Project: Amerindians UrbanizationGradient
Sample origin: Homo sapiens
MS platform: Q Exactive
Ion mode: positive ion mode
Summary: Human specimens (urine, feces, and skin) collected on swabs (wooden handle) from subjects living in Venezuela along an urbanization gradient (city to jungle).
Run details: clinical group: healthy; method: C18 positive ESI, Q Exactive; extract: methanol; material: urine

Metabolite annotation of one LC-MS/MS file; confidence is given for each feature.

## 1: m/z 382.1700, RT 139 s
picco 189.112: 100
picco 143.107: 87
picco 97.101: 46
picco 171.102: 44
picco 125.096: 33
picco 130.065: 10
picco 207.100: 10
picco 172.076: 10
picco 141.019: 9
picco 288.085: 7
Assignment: Ion C15H28NO10+, likely [M+NH4]+ of C15H24O10; structure open.
Peak formulas, by exact mass: 97.101 C7H13+ | 125.096 C8H13O+ | 141.019 C6H5O4+ | 143.107 C8H15O2+ | 171.102 C9H15O3+ | 172.076 C11H10NO+ | 189.112 C9H17O4+ (C6H11NO6 lost)

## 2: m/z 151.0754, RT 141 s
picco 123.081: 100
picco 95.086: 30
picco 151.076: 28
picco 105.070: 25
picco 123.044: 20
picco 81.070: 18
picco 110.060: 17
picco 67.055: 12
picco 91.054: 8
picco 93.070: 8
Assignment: Composition C9H11O2+; not identified further. Possibly formed in the source.
Peak formulas, by exact mass: 67.055 C5H7+ (C4H4O2 lost) | 81.070 C6H9+ (C3H2O2 lost) | 91.054 C7H7+ (C2H4O2 lost) | 93.070 C7H9+ (C2H2O2 lost) | 95.086 C7H11+ (C2O2 lost) | 105.070 C8H9+ (CH2O2 lost) | 123.044 C7H7O2+ (C2H4 lost) | 123.081 C8H11O+ (CO lost) | 151.076 precursor

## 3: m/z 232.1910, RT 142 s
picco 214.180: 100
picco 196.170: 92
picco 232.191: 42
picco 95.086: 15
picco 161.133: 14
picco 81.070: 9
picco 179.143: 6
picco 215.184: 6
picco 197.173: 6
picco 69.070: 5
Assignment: Ion C12H26NO3+, likely [M+H]+ of C12H25NO3; structure open.
Peak formulas, by exact mass: 69.070 C5H9+ (C7H17NO3 lost) | 81.070 C6H9+ (C6H17NO3 lost) | 95.086 C7H11+ (C5H15NO3 lost) | 161.133 C12H17+ (H9NO3 lost) | 179.143 C12H19O+ (2 H2O + NH3 lost) | 196.170 C12H22NO+ (2 H2O lost) | 214.180 C12H24NO2+ (H2O lost) | 232.191 precursor

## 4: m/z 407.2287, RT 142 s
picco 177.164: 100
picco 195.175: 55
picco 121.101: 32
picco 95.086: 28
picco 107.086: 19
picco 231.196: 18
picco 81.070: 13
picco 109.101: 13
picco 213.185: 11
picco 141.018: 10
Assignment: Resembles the [M+H]+ spectrum of a known compound (CC(O)CCC1C(COC2OC(CO)C(O)C(O)C2O)CC(O)CC1(C)C, m/z 393.2483); the precursor differs by +O -H2. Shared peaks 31, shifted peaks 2. Formula C19H34O9, [M+H]+. Most simply CH2 oxidized to a carbonyl, position undetermined.
Peak formulas, by exact mass: 81.070 C6H9+ | 95.086 C7H11+ | 107.086 C8H11+ | 109.101 C8H13+ | 121.101 C9H13+ | 141.018 C6H5O4+ | 177.164 C13H21+ | 195.175 C13H23O+ | 213.185 C13H25O2+ (C6H10O7 lost) | 231.196 C13H27O3+ (C6H8O6 lost)

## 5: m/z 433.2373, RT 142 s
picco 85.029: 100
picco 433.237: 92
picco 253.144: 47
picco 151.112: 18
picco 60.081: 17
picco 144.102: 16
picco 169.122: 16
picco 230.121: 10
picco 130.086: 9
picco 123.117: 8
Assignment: Ion C20H37N2O6S+, likely [M+H]+ of C20H36N2O6S; structure open.
Peak formulas, by exact mass: 60.081 C3H10N+ | 85.029 C4H5O2+ | 123.117 C9H15+ | 130.086 C6H12NO2+ | 144.102 C7H14NO2+ | 151.112 C10H15O+ | 169.122 C10H17O2+ | 230.121 C11H20NO2S+ | 253.144 C14H21O4+ (C6H16N2O2S lost) | 433.237 precursor
Chance of each structure for C20H36N2O6S [M+H]+: CCCCCC=CC(CC(=O)OC(CC(=O)[O-])C[N+](C)(C)C)SCC(N)C(=O)O (in silico) 14% | CCCCCC=CC(CC(=O)OC(CCC(=O)[O-])[N+](C)(C)C)SCC(N)C(=O)O (in silico) 3% | something else 83%

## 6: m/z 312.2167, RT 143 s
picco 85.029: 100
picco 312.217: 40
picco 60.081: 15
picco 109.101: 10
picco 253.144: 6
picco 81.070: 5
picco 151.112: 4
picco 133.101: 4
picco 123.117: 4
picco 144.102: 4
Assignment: Lipid: CAR 10:2 (C17H29NO4, [M+H]+). Double-bond position and branching are not determined.
Peak formulas, by exact mass: 60.081 C3H10N+ | 81.070 C6H9+ | 85.029 C4H5O2+ | 109.101 C8H13+ | 151.112 C10H15O+ (C7H15NO3 lost) | 253.144 C14H21O4+ (C3H9N lost) | 312.217 precursor

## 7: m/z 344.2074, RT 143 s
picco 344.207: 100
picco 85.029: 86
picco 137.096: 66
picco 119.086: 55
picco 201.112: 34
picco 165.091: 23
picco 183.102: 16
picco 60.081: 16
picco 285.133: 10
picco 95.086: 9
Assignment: Fragments are those of a acylcarnitine. Mass fits CAR 10:2;O2, C17H29NO6, as [M+H]+.
Peak formulas, by exact mass: 60.081 C3H10N+ | 85.029 C4H5O2+ | 95.086 C7H11+ | 119.086 C9H11+ | 137.096 C9H13O+ | 165.091 C10H13O2+ (C7H17NO4 lost) | 183.102 C10H15O3+ (C7H15NO3 lost) | 201.112 C10H17O4+ (C7H13NO2 lost) | 285.133 C14H21O6+ (C3H9N lost) | 344.207 precursor

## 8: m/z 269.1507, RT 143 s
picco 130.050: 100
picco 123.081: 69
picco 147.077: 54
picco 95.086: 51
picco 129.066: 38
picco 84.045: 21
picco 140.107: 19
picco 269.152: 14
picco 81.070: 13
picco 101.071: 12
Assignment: Ion C13H21N2O4+, likely [M+H]+ of C13H20N2O4; structure open. Class: Carboxylic acids and derivatives.
Peak formulas, by exact mass: 81.070 C6H9+ (C7H12N2O4 lost) | 84.045 C4H6NO+ (C9H15NO3 lost) | 95.086 C7H11+ (C6H10N2O4 lost) | 101.071 C4H9N2O+ (C9H12O3 lost) | 123.081 C8H11O+ (C5H10N2O3 lost) | 129.066 C5H9N2O2+ (C8H12O2 lost) | 130.050 C5H8NO3+ (C8H13NO lost) | 140.107 C8H14NO+ (C5H7NO3 lost) | 147.077 C5H11N2O3+ (C8H10O lost) | 269.152 precursor

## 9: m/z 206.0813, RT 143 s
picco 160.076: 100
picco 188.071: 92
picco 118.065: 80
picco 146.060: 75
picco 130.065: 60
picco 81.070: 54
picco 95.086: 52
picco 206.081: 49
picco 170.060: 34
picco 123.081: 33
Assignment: Level 3: C11H11NO3 | [M+H]+ | Indolelactic acid or isomer | O=C(O)C(O)Cc1c[nH]c2ccccc12. Compound class: Organoheterocyclic compounds / Indoles and derivatives.
Peak formulas, by exact mass: 118.065 C8H8N+ (C3H4O3 lost) | 130.065 C9H8N+ (C2H4O3 lost) | 146.060 C9H8NO+ (C2H4O2 lost) | 160.076 C10H10NO+ (CH2O2 lost) | 170.060 C11H8NO+ (2 H2O lost) | 188.071 C11H10NO2+ (H2O lost) | 206.081 precursor

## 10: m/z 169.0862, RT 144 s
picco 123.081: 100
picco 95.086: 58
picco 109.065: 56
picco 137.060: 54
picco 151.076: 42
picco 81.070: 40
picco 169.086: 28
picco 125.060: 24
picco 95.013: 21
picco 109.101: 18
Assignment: Composition C9H13O3+; not identified further.
Peak formulas, by exact mass: 81.070 C6H9+ (C3H4O3 lost) | 95.013 C5H3O2+ (C4H10O lost) | 95.086 C7H11+ (C2H2O3 lost) | 109.065 C7H9O+ (C2H4O2 lost) | 123.081 C8H11O+ (CH2O2 lost) | 125.060 C7H9O2+ (C2H4O lost) | 137.060 C8H9O2+ (CH4O lost) | 151.076 C9H11O2+ (H2O lost) | 169.086 precursor
Chance of each structure for C9H12O3 [M+H]+: 3-methyl-2-(3-oxobutyl)-2H-furan-5-one, CC(=O)CCC1OC(=O)C=C1C 9% | Epoxyoxophorone, CC1(C)CC(=O)C2OC2(C)C1=O 4% | 2-(3-oxobutyl)cyclopentane-1,3-dione, CC(=O)CCC1C(=O)CCC1=O 3% | CC(=O)CCC1=C(C)COC1=O (in silico) 3% | something else 81%

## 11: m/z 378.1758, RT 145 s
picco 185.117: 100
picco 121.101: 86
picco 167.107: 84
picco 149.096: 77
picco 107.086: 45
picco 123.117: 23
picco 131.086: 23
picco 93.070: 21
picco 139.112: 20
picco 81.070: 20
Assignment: Ion C16H28NO9+, likely [M+NH4]+ of C16H24O9; structure open.
Peak formulas, by exact mass: 81.070 C6H9+ | 93.070 C7H9+ | 107.086 C8H11+ | 121.101 C9H13+ | 123.117 C9H15+ | 131.086 C10H11+ | 139.112 C9H15O+ | 149.096 C10H13O+ | 167.107 C10H15O2+ | 185.117 C10H17O3+ (C6H11NO6 lost)

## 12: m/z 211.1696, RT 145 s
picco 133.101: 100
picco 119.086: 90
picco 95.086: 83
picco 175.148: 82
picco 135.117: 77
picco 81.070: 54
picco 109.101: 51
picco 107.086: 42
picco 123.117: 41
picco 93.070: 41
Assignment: Composition C13H23O2+; not identified further.
Peak formulas, by exact mass: 81.070 C6H9+ (C7H14O2 lost) | 93.070 C7H9+ (C6H14O2 lost) | 95.086 C7H11+ (C6H12O2 lost) | 107.086 C8H11+ (C5H12O2 lost) | 109.101 C8H13+ (C5H10O2 lost) | 123.117 C9H15+ (C4H8O2 lost) | 133.101 C10H13+ (C3H10O2 lost) | 135.117 C10H15+ (C3H8O2 lost) | 175.148 C13H19+ (2 H2O lost)

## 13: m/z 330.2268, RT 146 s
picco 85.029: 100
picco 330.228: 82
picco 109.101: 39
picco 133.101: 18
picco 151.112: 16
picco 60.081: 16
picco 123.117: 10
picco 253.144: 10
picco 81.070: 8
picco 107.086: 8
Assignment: acylcarnitine; CAR 10:1;O; C17H31NO5; [M+H]+.
Peak formulas, by exact mass: 60.081 C3H10N+ | 81.070 C6H9+ | 85.029 C4H5O2+ | 107.086 C8H11+ | 109.101 C8H13+ | 123.117 C9H15+ | 133.101 C10H13+ (C7H19NO5 lost) | 151.112 C10H15O+ (C7H17NO4 lost) | 253.144 C14H21O4+ (C3H11NO lost) | 330.228 precursor

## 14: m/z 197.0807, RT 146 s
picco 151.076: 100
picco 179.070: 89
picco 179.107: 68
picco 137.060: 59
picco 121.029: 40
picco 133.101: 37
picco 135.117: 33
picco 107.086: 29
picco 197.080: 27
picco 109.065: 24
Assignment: Ion C10H13O4+, likely [M+H]+ of C10H12O4; structure open.
Peak formulas, by exact mass: 107.086 C8H11+ (C2H2O4 lost) | 109.065 C7H9O+ (C3H4O3 lost) | 121.029 C7H5O2+ (C3H8O2 lost) | 137.060 C8H9O2+ (C2H4O2 lost) | 151.076 C9H11O2+ (CH2O2 lost) | 179.070 C10H11O3+ (H2O lost) | 197.080 precursor
Chance of each structure for C10H12O4 [M+H]+: Xanthoxylin, COc1cc(O)c(C(C)=O)c(OC)c1 7% | 3-(3-hydroxy-5-methoxyphenyl)propanoic acid, COc1cc(O)cc(CCC(=O)O)c1 4% | 2-acetyl-2,3,4,5-tetrahydrooxonine-6,9-dione, CC(=O)C1CCCC(=O)C=CC(=O)O1 4% | COC1=C(CO)C(=O)C(C)=C(C)C1=O 3% | 2-(3,5-dimethoxyphenyl)acetic acid, COc1cc(CC(=O)O)cc(OC)c1 3% | something else 79%

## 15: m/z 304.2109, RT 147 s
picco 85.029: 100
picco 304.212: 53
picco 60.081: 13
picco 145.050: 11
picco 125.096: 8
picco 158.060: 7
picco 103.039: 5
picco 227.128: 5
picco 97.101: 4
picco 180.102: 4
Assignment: Lipid: CAR 8:0;O (C15H29NO5, [M+H]+).
Peak formulas, by exact mass: 60.081 C3H10N+ | 85.029 C4H5O2+ | 97.101 C7H13+ | 103.039 C4H7O3+ | 125.096 C8H13O+ (C7H17NO4 lost) | 145.050 C6H9O4+ (C9H21NO lost) | 227.128 C12H19O4+ (C3H11NO lost) | 304.212 precursor

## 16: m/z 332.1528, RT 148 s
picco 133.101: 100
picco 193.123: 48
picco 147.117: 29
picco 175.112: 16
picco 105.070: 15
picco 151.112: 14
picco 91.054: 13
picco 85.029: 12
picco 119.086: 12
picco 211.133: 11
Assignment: Composition C15H26NO5S+; not identified further.
Peak formulas, by exact mass: 85.029 C4H5O2+ | 91.054 C7H7+ | 105.070 C8H9+ | 119.086 C9H11+ | 133.101 C10H13+ (C5H13NO5S lost) | 147.117 C11H15+ (C4H11NO5S lost) | 151.112 C10H15O+ (C5H11NO4S lost) | 175.112 C12H15O+ (C3H11NO4S lost) | 193.123 C12H17O2+ (C3H9NO3S lost) | 211.133 C12H19O3+ (C3H7NO2S lost)

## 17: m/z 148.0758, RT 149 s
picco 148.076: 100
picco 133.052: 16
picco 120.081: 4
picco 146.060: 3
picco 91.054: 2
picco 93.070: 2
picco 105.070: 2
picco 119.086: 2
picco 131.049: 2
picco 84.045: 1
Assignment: Composition C9H10NO+; not identified further.
Peak formulas, by exact mass: 84.045 C4H6NO+ (C5H4 lost) | 91.054 C7H7+ (C2H3NO lost) | 93.070 C7H9+ (C2HNO lost) | 105.070 C8H9+ (HNCO lost) | 120.081 C8H10N+ (CO lost) | 131.049 C9H7O+ (NH3 lost) | 133.052 C8H7NO+• | 148.076 precursor

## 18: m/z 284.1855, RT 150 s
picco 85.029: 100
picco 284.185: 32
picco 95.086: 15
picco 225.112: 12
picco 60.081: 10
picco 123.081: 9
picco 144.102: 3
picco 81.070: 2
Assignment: acylcarnitine; CAR 8:2; C15H25NO4; [M+H]+.
Peak formulas, by exact mass: 60.081 C3H10N+ | 85.029 C4H5O2+ (C11H21NO2 lost) | 95.086 C7H11+ (C8H15NO4 lost) | 123.081 C8H11O+ (C7H15NO3 lost) | 225.112 C12H17O4+ (C3H9N lost) | 284.185 precursor

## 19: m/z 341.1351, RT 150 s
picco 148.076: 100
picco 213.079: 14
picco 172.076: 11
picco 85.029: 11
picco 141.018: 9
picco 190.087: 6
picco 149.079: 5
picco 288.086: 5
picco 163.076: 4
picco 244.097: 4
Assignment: Ion C15H21N2O7+, likely [M+NH4]+ of C15H17NO7; structure open.
Peak formulas, by exact mass: 85.029 C4H5O2+ | 141.018 C6H5O4+ | 148.076 C9H10NO+ (C6H11NO6 lost) | 163.076 C10H11O2+ (C5H10N2O5 lost) | 172.076 C11H10NO+ (C4H11NO6 lost) | 190.087 C11H12NO2+ (C4H9NO5 lost) | 213.079 C13H11NO2+• | 244.097 C14H14NO3+ (CH7NO4 lost) | 288.086 C15H14NO5+ (2 H2O + NH3 lost)

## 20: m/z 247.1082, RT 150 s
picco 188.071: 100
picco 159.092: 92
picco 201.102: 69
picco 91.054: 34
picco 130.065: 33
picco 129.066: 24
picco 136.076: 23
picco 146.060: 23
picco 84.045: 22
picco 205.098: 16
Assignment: [M+H]+, C13H14N2O3, CC(=O)NC(Cc1c[nH]c2ccccc12)C(=O)O, N-Acetyltryptophan [level 2]. Class: Organic acids and derivatives / Carboxylic acids and derivatives.
Peak formulas, by exact mass: 130.065 C9H8N+ indolylmethyl (quinolinium) | 146.060 C9H8NO+ (C4H7NO2 lost) | 159.092 C10H11N2+ tryptophan immonium | 188.071 C11H10NO2+ from *C(Cc1c[nH]c2ccccc12)C(=O)O | 201.102 C12H13N2O+ (CH2O2 lost) | 205.098 C11H13N2O2+ (C2H2O lost)

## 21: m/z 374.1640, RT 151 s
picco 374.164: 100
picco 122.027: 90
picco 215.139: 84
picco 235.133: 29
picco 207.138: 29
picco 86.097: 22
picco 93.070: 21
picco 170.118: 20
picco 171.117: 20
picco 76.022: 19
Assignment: Composition C17H28NO6S+; not identified further. Class: Carboxylic acids and derivatives.
Peak formulas, by exact mass: 76.022 C2H6NS+ | 86.097 C5H12N+ | 93.070 C7H9+ | 122.027 C3H8NO2S+ | 170.118 C9H16NO2+ | 171.117 C13H15+ | 207.138 C13H19O2+ (C4H9NO4S lost) | 235.133 C14H19O3+ (C3H9NO3S lost) | 374.164 precursor

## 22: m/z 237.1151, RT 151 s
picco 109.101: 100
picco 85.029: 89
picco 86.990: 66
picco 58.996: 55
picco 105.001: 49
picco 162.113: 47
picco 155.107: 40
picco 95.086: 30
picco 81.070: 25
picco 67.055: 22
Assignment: Composition C13H17O4+; not identified further.
Peak formulas, by exact mass: 67.055 C5H7+ (C8H10O4 lost) | 81.070 C6H9+ (C7H8O4 lost) | 85.029 C4H5O2+ (C9H12O2 lost) | 95.086 C7H11+ (C6H6O4 lost) | 109.101 C8H13+ (C5H4O4 lost) | 155.107 C9H15O2+ (C4H2O2 lost)

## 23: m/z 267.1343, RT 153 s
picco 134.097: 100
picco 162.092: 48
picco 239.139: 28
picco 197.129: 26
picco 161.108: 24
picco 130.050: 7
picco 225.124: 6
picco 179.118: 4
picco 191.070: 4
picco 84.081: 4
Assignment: Ion C13H19N2O4+, likely [M+H]+ of C13H18N2O4; structure open. Class: Carboxylic acids and derivatives.
Peak formulas, by exact mass: 130.050 C5H8NO3+ (C8H11NO lost) | 134.097 C9H12N+ (C4H7NO4 lost) | 161.108 C10H13N2+ (C3H6O4 lost) | 162.092 C10H12NO+ (C3H7NO3 lost) | 179.118 C10H15N2O+ (C3H4O3 lost) | 191.070 C11H11O3+ (C2H8N2O lost) | 197.129 C10H17N2O2+ (C3H2O2 lost) | 225.124 C11H17N2O3+ (C2H2O lost) | 239.139 C12H19N2O3+ (CO lost)
Chance of each structure for C13H18N2O4 [M+H]+: CC(=O)NC(CCCCn1cccc1C=O)C(=O)O (in silico) 19% | something else 81%

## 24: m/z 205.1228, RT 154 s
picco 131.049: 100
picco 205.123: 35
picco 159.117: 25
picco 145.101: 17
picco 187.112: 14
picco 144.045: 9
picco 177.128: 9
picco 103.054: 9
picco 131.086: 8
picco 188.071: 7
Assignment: Composition C13H17O2+; not identified further.
Peak formulas, by exact mass: 103.054 C8H7+ (C5H10O2 lost) | 131.049 C9H7O+ (C4H10O lost) | 131.086 C10H11+ (C3H6O2 lost) | 145.101 C11H13+ (C2H4O2 lost) | 159.117 C12H15+ (CH2O2 lost) | 177.128 C12H17O+ (CO lost) | 187.112 C13H15O+ (H2O lost) | 205.123 precursor

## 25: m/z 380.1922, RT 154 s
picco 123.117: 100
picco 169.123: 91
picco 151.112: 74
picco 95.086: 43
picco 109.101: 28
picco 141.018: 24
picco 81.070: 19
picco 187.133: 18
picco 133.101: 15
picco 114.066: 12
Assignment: Ion C16H30NO9+, likely [M+NH4]+ of C16H26O9; structure open.
Peak formulas, by exact mass: 81.070 C6H9+ | 95.086 C7H11+ | 109.101 C8H13+ | 123.117 C9H15+ | 133.101 C10H13+ | 141.018 C6H5O4+ | 151.112 C10H15O+ | 169.123 C10H17O2+ | 187.133 C10H19O3+ (C6H11NO6 lost)

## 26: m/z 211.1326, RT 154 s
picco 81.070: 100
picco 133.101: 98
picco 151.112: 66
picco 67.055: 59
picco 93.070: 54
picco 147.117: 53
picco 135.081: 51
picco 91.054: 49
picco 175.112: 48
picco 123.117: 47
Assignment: Composition C12H19O3+; not identified further.
Peak formulas, by exact mass: 67.055 C5H7+ (C7H12O3 lost) | 81.070 C6H9+ (C6H10O3 lost) | 91.054 C7H7+ (C5H12O3 lost) | 93.070 C7H9+ (C5H10O3 lost) | 123.117 C9H15+ (C3H4O3 lost) | 133.101 C10H13+ (C2H6O3 lost) | 135.081 C9H11O+ (C3H8O2 lost) | 147.117 C11H15+ (CH2O2 + H2O lost) | 151.112 C10H15O+ (C2H4O2 lost) | 175.112 C12H15O+ (2 H2O lost)

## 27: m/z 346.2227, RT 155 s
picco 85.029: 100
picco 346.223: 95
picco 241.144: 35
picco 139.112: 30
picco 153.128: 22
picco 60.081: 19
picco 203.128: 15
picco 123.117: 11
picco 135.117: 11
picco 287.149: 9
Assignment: Level 3: CAR 10:1;O2 | C17H31NO6 | [M+H]+.
Peak formulas, by exact mass: 60.081 C3H10N+ | 85.029 C4H5O2+ | 123.117 C9H15+ | 135.117 C10H15+ | 139.112 C9H15O+ | 153.128 C10H17O+ (C7H15NO5 lost) | 203.128 C10H19O4+ (C7H13NO2 lost) | 241.144 C13H21O4+ (C4H11NO2 lost) | 287.149 C14H23O6+ (C3H9N lost) | 346.223 precursor

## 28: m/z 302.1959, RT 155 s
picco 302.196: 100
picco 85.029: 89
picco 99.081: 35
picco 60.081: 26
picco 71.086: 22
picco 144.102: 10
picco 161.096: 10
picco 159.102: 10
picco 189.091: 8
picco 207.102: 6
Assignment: Fragments are those of a acylcarnitine. Mass fits CAR 8:1;O, C15H27NO5, as [M+H]+.
Peak formulas, by exact mass: 60.081 C3H10N+ | 71.086 C5H11+ | 85.029 C4H5O2+ | 99.081 C6H11O+ | 144.102 C7H14NO2+ (C8H14O3 lost) | 159.102 C8H15O3+ (C7H13NO2 lost) | 161.096 C11H13O+ (C4H15NO4 lost) | 189.091 C12H13O2+ (C3H15NO3 lost) | 207.102 C12H15O3+ (C3H13NO2 lost) | 302.196 precursor

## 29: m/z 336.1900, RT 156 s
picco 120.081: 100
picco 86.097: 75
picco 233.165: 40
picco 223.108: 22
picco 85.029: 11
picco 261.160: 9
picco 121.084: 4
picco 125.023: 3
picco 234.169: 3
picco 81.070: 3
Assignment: Ion C17H26N3O4+, likely [M+H]+ of C17H25N3O4; structure open. Class: Polypeptides.
Peak formulas, by exact mass: 85.029 C4H5O2+ | 86.097 C5H12N+ | 120.081 C8H10N+ | 223.108 C11H15N2O3+ (C6H11NO lost) | 233.165 C14H21N2O+ (C3H5NO3 lost) | 261.160 C15H21N2O2+ (C2H5NO2 lost)
Chance of each structure for C17H25N3O4 [M+H]+: Ile-Phe-Gly, CCC(C)C(N)C(=O)NC(Cc1ccccc1)C(=O)NCC(=O)O 48% | something else 52%

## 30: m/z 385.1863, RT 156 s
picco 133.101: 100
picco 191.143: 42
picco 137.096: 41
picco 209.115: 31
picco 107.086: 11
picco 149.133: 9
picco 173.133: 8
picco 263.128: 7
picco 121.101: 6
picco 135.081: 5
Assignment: Ion C19H29O8+, likely [M+H]+ of C19H28O8; structure open. Class: Fatty Acyls.
Peak formulas, by exact mass: 107.086 C8H11+ | 121.101 C9H13+ | 133.101 C10H13+ | 135.081 C9H11O+ | 137.096 C9H13O+ | 149.133 C11H17+ | 173.133 C13H17+ | 191.143 C13H19O+ (C6H10O7 lost) | 263.128 C15H19O4+ (C4H10O4 lost)
Chance of each structure for C19H28O8 [M+H]+: CC1=CC(=O)CC(C)(C)C1C=CC(C)OC1OC(C(=O)O)C(O)C(O)C1O (in silico) 13% | something else 87%
